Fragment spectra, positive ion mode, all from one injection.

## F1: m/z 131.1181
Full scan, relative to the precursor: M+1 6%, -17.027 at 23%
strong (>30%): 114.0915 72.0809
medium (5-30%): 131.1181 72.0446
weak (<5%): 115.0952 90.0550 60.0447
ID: Composition C6H15N2O+; not identified further. Likely class: Carboximidic acids and derivatives. May be an in-source fragment. (p = 1.00). RT 0.8 min. Energy setting: 32.
Annotated peaks: 72.0446 = C3H6NO+; 72.0809 = C4H10N+; 114.0915 = C6H12NO+; 131.1181 = C6H15N2O+ precursor

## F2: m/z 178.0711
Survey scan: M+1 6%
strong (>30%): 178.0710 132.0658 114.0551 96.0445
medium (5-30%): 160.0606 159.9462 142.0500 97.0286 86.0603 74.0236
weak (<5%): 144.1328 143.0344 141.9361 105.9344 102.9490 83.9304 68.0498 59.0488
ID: Composition C6H12NO5+; not identified further. (p = 1.00). RT 0.8 min. Energy setting: 32.
Annotated peaks: 74.0236 = C2H4NO2+; 86.0603 = C4H8NO+; 96.0445 = C5H6NO+; 97.0286 = C5H5O2+; 114.0551 = C5H8NO2+; 132.0658 = C5H10NO3+; 142.0500 = C6H8NO3+; 160.0606 = C6H10NO4+; 178.0710 = C6H12NO5+ precursor

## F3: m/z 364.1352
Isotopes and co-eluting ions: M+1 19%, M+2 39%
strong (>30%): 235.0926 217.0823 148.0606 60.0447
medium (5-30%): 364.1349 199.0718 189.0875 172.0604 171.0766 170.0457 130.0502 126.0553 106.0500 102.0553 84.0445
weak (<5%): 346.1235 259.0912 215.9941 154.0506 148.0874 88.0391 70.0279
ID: Likely formula C13H21N3O9 ([M+H]+, ion C13H22N3O9+). (p = 1.00). RT 0.8 min. Energy setting: 32.
Annotated peaks: 60.0447 = C2H6NO+; 84.0445 = C4H6NO+; 88.0391 = C3H6NO2+; 102.0553 = C4H8NO2+; 106.0500 = C3H8NO3+; 126.0553 = C6H8NO2+; 130.0502 = C5H8NO3+; 148.0606 = C5H10NO4+; 170.0457 = C7H8NO4+; 171.0766 = C7H11N2O3+; 172.0604 = C7H10NO4+; 189.0875 = C7H13N2O4+; 199.0718 = C8H11N2O4+; 217.0823 = C8H13N2O5+; 235.0926 = C8H15N2O6+; 364.1349 = C13H22N3O9+ precursor

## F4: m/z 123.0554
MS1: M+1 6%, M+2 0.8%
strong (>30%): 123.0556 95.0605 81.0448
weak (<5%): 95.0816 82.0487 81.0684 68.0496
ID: Composition C6H7N2O+; not identified further. (p = 1.00). RT 0.9 min. Energy setting: 32.
Annotated peaks: 81.0448 = C4H5N2+; 95.0605 = C5H7N2+; 123.0556 = C6H7N2O+ precursor

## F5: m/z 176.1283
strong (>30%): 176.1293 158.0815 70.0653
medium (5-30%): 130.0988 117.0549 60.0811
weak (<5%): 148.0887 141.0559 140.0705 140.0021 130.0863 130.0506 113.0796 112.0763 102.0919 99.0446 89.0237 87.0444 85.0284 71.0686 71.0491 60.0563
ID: Composition C8H18NO3+; not identified further. (p = 0.99). RT 0.8 min. Energy setting: 32.
Annotated peaks: 60.0811 = C3H10N+; 70.0653 = C4H8N+; 71.0491 = C4H7O+; 117.0549 = C5H9O3+; 176.1293 = C8H18NO3+ precursor
Candidates for C8H18NO3 [M]+, with the chance of each: 17% [(2R)-2-hydroxy-4-methoxy-4-oxobutyl]-trimethylazanium, COC(=O)CC(O)C[N+](C)(C)C; 83% something else

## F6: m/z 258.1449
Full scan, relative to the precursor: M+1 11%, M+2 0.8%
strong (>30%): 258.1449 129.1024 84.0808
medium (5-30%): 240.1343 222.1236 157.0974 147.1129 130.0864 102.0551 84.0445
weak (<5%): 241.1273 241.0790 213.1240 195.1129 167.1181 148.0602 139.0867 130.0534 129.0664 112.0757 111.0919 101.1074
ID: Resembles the [M+H]+ spectrum of a known compound (NC(CCCCNC(=O)CCC(N)C(=O)O)C(=O)O, m/z 276.1554); the precursor differs by -H2O. Ion formula C11H20N3O4+. The scaffold is a hypothesis. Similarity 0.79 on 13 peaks. RT 0.8 min. Energy setting: 32.
Annotated peaks: 84.0445 = C4H6NO+; 84.0808 = C5H10N+; 101.1074 = C5H13N2+; 102.0551 = C4H8NO2+; 111.0919 = C6H11N2+; 112.0757 = C6H10NO+; 129.1024 = C6H13N2O+; 130.0864 = C6H12NO2+; 147.1129 = C6H15N2O2+; 148.0602 = C5H10NO4+; 167.1181 = C9H15N2O+; 195.1129 = C10H15N2O2+; 213.1240 = C10H17N2O3+; 240.1343 = C11H18N3O3+; 258.1449 = C11H20N3O4+ precursor

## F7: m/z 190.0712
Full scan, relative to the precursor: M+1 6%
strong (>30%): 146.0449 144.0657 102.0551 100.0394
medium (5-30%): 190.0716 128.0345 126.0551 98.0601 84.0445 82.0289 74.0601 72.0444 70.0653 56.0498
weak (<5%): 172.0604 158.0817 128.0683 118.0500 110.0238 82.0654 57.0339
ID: Likely formula C7H11NO5 ([M+H]+, ion C7H12NO5+). Likely class: Carboxylic acids and derivatives. (p = 0.91). RT 0.8 min. Energy setting: 32.
Annotated peaks: 56.0498 = C3H6N+; 70.0653 = C4H8N+; 72.0444 = C3H6NO+; 74.0601 = C3H8NO+; 82.0289 = C4H4NO+; 84.0445 = C4H6NO+; 98.0601 = C5H8NO+; 100.0394 = C4H6NO2+; 102.0551 = C4H8NO2+; 126.0551 = C6H8NO2+; 128.0345 = C5H6NO3+; 144.0657 = C6H10NO3+; 146.0449 = C5H8NO4+; 190.0716 = C7H12NO5+ precursor

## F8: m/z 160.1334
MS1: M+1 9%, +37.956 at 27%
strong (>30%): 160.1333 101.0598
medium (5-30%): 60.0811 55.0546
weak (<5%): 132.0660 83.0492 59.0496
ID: Composition C8H18NO2+; not identified further. (p = 1.00). RT 0.8 min. Energy setting: 32.
Annotated peaks: 55.0546 = C4H7+; 60.0811 = C3H10N+; 83.0492 = C5H7O+; 101.0598 = C5H9O2+; 160.1333 = C8H18NO2+ precursor

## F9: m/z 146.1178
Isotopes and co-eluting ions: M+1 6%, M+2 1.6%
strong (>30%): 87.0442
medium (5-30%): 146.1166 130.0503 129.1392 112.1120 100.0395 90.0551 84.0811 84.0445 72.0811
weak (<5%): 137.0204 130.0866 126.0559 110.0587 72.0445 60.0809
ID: Composition C7H16NO2+; not identified further. (p = 1.00). RT 0.8 min. Energy setting: 32.
Annotated peaks: 60.0809 = C3H10N+; 72.0445 = C3H6NO+; 72.0811 = C4H10N+; 84.0445 = C4H6NO+; 84.0811 = C5H10N+; 87.0442 = C4H7O2+; 90.0551 = C3H8NO2+; 130.0866 = C6H12NO2+; 146.1166 = C7H16NO2+ precursor

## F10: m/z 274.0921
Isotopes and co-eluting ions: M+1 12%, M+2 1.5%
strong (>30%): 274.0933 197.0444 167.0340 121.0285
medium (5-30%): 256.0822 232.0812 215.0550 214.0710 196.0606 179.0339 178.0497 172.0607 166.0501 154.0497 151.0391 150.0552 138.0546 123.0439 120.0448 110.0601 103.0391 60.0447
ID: Composition C11H16NO7+; not identified further. (p = 1.00). RT 0.9 min. Energy setting: 32.
Annotated peaks: 60.0447 = C2H6NO+; 103.0391 = C4H7O3+; 110.0601 = C6H8NO+; 120.0448 = C7H6NO+; 121.0285 = C7H5O2+; 123.0439 = C7H7O2+; 138.0546 = C7H8NO2+; 150.0552 = C8H8NO2+; 151.0391 = C8H7O3+; 154.0497 = C7H8NO3+; 166.0501 = C8H8NO3+; 167.0340 = C8H7O4+; 172.0607 = C7H10NO4+; 178.0497 = C9H8NO3+; 179.0339 = C9H7O4+; 196.0606 = C9H10NO4+; 197.0444 = C9H9O5+; 214.0710 = C9H12NO5+; 215.0550 = C9H11O6+; 232.0812 = C9H14NO6+; 256.0822 = C11H14NO6+; 274.0933 = C11H16NO7+ precursor

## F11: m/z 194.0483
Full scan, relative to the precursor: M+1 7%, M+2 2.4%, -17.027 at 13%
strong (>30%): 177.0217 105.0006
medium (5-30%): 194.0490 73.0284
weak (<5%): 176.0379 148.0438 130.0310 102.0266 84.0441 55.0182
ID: Composition C6H12NO4S+; not identified further. (p = 1.00). RT 0.9 min. Energy setting: 32.
Annotated peaks: 73.0284 = C3H5O2+; 105.0006 = C3H5O2S+; 177.0217 = C6H9O4S+; 194.0490 = C6H12NO4S+ precursor

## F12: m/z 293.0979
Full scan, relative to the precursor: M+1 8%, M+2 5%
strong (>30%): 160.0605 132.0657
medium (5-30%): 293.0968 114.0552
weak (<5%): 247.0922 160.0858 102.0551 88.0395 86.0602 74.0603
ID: Neutral formula C10H16N2O8 ([M+H]+); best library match EDTA, SMILES O=C(O)CN(CCN(CC(=O)O)CC(=O)O)CC(=O)O. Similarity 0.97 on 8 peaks. RT 0.8 min. Energy setting: 32.
Annotated peaks: 74.0603 = C3H8NO+; 86.0602 = C4H8NO+; 88.0395 = C3H6NO2+; 102.0551 = C4H8NO2+; 114.0552 = C5H8NO2+; 132.0657 = C5H10NO3+; 160.0605 = C6H10NO4+ (*CCN(CC(=O)O)CC(=O)O); 247.0922 = C9H15N2O6+; 293.0968 = C10H17N2O8+ precursor

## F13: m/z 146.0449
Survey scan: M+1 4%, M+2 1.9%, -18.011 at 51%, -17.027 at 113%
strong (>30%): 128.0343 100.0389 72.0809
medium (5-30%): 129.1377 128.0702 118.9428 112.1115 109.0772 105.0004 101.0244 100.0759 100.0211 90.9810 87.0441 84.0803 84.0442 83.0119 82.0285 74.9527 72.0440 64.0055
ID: Composition C5H8NO4+; not identified further. This ion alone may not settle the call. (p = 0.98). RT 0.9 min. Energy setting: 32.
Annotated peaks: 83.0119 = C4H3O2+; 87.0441 = C4H7O2+

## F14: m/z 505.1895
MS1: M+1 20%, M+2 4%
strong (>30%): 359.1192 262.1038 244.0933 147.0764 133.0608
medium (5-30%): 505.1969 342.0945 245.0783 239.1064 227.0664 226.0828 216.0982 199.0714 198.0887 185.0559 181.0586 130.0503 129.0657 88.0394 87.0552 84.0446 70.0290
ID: Likely formula C18H28N6O11 ([M+H]+, ion C18H29N6O11+). (p = 1.00). RT 0.8 min. Energy setting: 32.
Annotated peaks: 70.0290 = C3H4NO+; 84.0446 = C4H6NO+; 87.0552 = C3H7N2O+; 88.0394 = C3H6NO2+; 129.0657 = C5H9N2O2+; 130.0503 = C5H8NO3+; 133.0608 = C4H9N2O3+; 147.0764 = C5H11N2O3+; 185.0559 = C7H9N2O4+; 198.0887 = C10H14O4+•; 199.0714 = C8H11N2O4+; 216.0982 = C8H14N3O4+; 226.0828 = C9H12N3O4+; 227.0664 = C9H11N2O5+; 244.0933 = C9H14N3O5+; 245.0783 = C10H9N6O2+; 262.1038 = C9H16N3O6+; 342.0945 = C13H16N3O8+; 359.1192 = C13H19N4O8+

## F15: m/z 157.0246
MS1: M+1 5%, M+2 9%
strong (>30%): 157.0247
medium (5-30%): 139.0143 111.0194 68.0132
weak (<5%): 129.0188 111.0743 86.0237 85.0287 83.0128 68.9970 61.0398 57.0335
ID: Level 2: Orotic acid | C5H4N2O4 | [M+H]+ | O=C(O)c1cc(O)nc(O)n1. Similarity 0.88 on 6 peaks. RT 0.9 min. Energy setting: 32.
Annotated peaks: 68.0132 = C3H2NO+; 68.9970 = C3HO2+; 86.0237 = C3H4NO2+; 111.0194 = C4H3N2O2+; 139.0143 = C5H3N2O3+; 157.0247 = C5H5N2O4+ precursor

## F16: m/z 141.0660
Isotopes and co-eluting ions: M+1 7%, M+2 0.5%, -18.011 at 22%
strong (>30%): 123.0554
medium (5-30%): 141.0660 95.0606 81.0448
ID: Likely formula C6H8N2O2 ([M+H]+, ion C6H9N2O2+). (p = 1.00). RT 0.9 min. Energy setting: 32.
Annotated peaks: 81.0448 = C4H5N2+; 95.0606 = C5H7N2+; 123.0554 = C6H7N2O+; 141.0660 = C6H9N2O2+ precursor
Candidates for C6H8N2O2 [M+H]+, with the chance of each: 27% imidazole propionate, O=C(O)CCc1c[nH]cn1; 5% 2-(1,2-dihydropyrazin-2-yl)acetic acid, O=C(O)CC1C=NC=CN1; 68% something else

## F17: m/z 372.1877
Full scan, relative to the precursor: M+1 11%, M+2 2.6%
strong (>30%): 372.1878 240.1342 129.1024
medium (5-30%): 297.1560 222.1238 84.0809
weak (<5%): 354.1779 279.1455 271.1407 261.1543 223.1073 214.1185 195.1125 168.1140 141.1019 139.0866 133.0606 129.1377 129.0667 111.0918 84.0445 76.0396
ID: Likely formula C15H25N5O6 ([M+H]+, ion C15H26N5O6+). (p = 0.97). RT 0.9 min. Energy setting: 32.
Annotated peaks: 84.0809 = C5H10N+; 129.1024 = C6H13N2O+; 139.0866 = C7H11N2O+; 222.1238 = C11H16N3O2+; 240.1342 = C11H18N3O3+; 297.1560 = C13H21N4O4+; 372.1878 = C15H26N5O6+ precursor
Candidates for C15H25N5O6 [M+H]+, with the chance of each: 20% NCCCCC(NC(=O)C1CCC(=O)N1)C(=O)NCC(=O)NCC(=O)O (in silico); 80% something else

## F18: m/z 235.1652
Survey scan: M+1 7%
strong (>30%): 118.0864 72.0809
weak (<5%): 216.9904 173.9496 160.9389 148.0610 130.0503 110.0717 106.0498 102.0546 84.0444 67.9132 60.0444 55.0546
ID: Composition C10H23N2O4+; not identified further. (p = 1.00). RT 0.9 min. Energy setting: 32.
Annotated peaks: 72.0809 = C4H10N+; 118.0864 = C5H12NO2+

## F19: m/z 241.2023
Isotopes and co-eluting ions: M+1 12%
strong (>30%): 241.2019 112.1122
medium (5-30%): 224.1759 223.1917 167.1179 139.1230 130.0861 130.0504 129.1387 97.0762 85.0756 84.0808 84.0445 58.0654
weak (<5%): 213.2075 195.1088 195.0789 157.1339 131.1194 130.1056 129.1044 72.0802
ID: Tentative composition C12H25N4O+. (p = 0.78). RT 0.9 min. Energy setting: 32.
Annotated peaks: 58.0654 = C3H8N+; 72.0802 = C4H10N+; 84.0445 = C4H6NO+; 84.0808 = C5H10N+; 85.0756 = C4H9N2+; 97.0762 = C5H9N2+; 112.1122 = C7H14N+; 129.1387 = C7H17N2+; 139.1230 = C8H15N2+; 157.1339 = C8H17N2O+; 167.1179 = C9H15N2O+; 213.2075 = C11H25N4+; 223.1917 = C12H23N4+; 224.1759 = C12H22N3O+; 241.2019 = C12H25N4O+ precursor

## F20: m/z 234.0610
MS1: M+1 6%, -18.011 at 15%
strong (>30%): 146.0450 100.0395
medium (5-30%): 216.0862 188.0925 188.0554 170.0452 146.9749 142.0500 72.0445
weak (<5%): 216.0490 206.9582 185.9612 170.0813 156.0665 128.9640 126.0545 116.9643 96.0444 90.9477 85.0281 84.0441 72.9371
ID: Composition C8H12NO7+; not identified further. (p = 0.97). RT 0.8 min. Energy setting: 32.
Annotated peaks: 72.0445 = C3H6NO+; 100.0395 = C4H6NO2+; 142.0500 = C6H8NO3+; 146.0450 = C5H8NO4+; 170.0452 = C7H8NO4+; 188.0554 = C7H10NO5+

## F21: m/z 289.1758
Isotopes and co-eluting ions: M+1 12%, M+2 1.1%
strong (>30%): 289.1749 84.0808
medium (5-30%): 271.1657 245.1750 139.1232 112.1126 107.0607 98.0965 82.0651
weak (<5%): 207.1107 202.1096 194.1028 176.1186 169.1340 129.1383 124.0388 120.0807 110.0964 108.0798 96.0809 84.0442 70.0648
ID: Composition C13H25N2O5+; not identified further. (p = 0.99). RT 0.8 min. Energy setting: 32.
Annotated peaks: 82.0651 = C5H8N+; 84.0808 = C5H10N+; 96.0809 = C6H10N+; 98.0965 = C6H12N+; 107.0607 = C6H7N2+; 112.1126 = C7H14N+; 129.1383 = C7H17N2+; 139.1232 = C8H15N2+; 194.1028 = C7H16NO5+; 271.1657 = C13H23N2O4+; 289.1749 = C13H25N2O5+ precursor

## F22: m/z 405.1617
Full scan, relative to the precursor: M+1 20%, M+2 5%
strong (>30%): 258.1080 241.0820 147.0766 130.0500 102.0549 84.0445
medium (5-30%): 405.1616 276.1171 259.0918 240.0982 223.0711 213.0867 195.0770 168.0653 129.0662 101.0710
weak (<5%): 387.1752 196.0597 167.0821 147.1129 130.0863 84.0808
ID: Likely formula C15H24N4O9 ([M+H]+, ion C15H25N4O9+). (p = 1.00). RT 0.9 min. Energy setting: 32.
Annotated peaks: 84.0445 = C4H6NO+; 84.0808 = C5H10N+; 101.0710 = C4H9N2O+; 102.0549 = C4H8NO2+; 129.0662 = C5H9N2O2+; 130.0500 = C5H8NO3+; 130.0863 = C6H12NO2+; 147.0766 = C5H11N2O3+; 168.0653 = C8H10NO3+; 195.0770 = C9H11N2O3+; 213.0867 = C9H13N2O4+; 223.0711 = C10H11N2O4+; 240.0982 = C10H14N3O4+; 241.0820 = C10H13N2O5+; 258.1080 = C10H16N3O5+; 259.0918 = C10H15N2O6+; 405.1616 = C15H25N4O9+ precursor

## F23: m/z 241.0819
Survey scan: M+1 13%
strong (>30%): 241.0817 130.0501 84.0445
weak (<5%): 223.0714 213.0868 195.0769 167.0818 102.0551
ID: Composition C10H13N2O5+; not identified further. (p = 0.99). RT 0.8 min. Energy setting: 32.
Annotated peaks: 84.0445 = C4H6NO+; 130.0501 = C5H8NO3+; 241.0817 = C10H13N2O5+ precursor

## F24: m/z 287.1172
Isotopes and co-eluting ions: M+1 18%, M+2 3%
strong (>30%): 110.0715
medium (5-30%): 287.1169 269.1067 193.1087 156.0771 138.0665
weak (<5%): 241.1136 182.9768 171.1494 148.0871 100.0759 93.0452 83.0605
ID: Likely formula C11H18N4O3S ([M+H]+, ion C11H19N4O3S+). (p = 0.97). RT 0.9 min. Energy setting: 32.
Annotated peaks: 110.0715 = C5H8N3+; 138.0665 = C6H8N3O+; 156.0771 = C6H10N3O2+; 193.1087 = C9H13N4O+; 269.1067 = C11H17N4O2S+; 287.1169 = C11H19N4O3S+ precursor
Candidates for C11H18N4O3S [M+H]+, with the chance of each: 30% Histidylmethionine, CSCCC(NC(=O)C(N)Cc1c[nH]cn1)C(=O)O; 5% methionylhistidine, CSCCC(N)C(=O)NC(Cc1cnc[nH]1)C(=O)O; 65% something else

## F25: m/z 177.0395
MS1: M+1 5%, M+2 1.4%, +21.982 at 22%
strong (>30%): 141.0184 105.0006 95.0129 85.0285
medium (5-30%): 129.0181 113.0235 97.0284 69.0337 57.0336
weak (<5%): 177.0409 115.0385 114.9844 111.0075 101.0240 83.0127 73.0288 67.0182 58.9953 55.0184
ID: Likely formula C6H8O6 ([M+H]+, ion C6H9O6+). (p = 0.93). RT 0.9 min. Energy setting: 32.
Annotated peaks: 57.0336 = C3H5O+; 69.0337 = C4H5O+; 85.0285 = C4H5O2+; 95.0129 = C5H3O2+; 97.0284 = C5H5O2+; 111.0075 = C5H3O3+; 113.0235 = C5H5O3+; 129.0181 = C5H5O4+; 141.0184 = C6H5O4+; 177.0409 = C6H9O6+ precursor
Candidates for C6H8O6 [M+H]+, with the chance of each: 47% Ascorbic acid, O=C1OC(C(O)CO)C(O)=C1O; 13% 3,4,5-trihydroxy-2-(hydroxymethyl)-2,3-dihydropyran-6-one, O=C1OC(CO)C(O)C(O)=C1O; 5% 2-hydroxy-2,5-bis(hydroxymethyl)oxolane-3,4-dione, O=C1C(=O)C(O)(CO)OC1CO; 35% something else

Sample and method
Sample origin: Homo sapiens
Mass spectrometer: Thermo Q Exactive HF-X Orbitrap
Birth outcome: Not-live birth
Clinical group: low semen quality
Material: seminal plasma
Run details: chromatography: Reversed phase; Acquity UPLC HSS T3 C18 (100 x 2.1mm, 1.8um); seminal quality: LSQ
Title: Sperm Environmental Epigenetics and Development Study (SEEDS)
Accession: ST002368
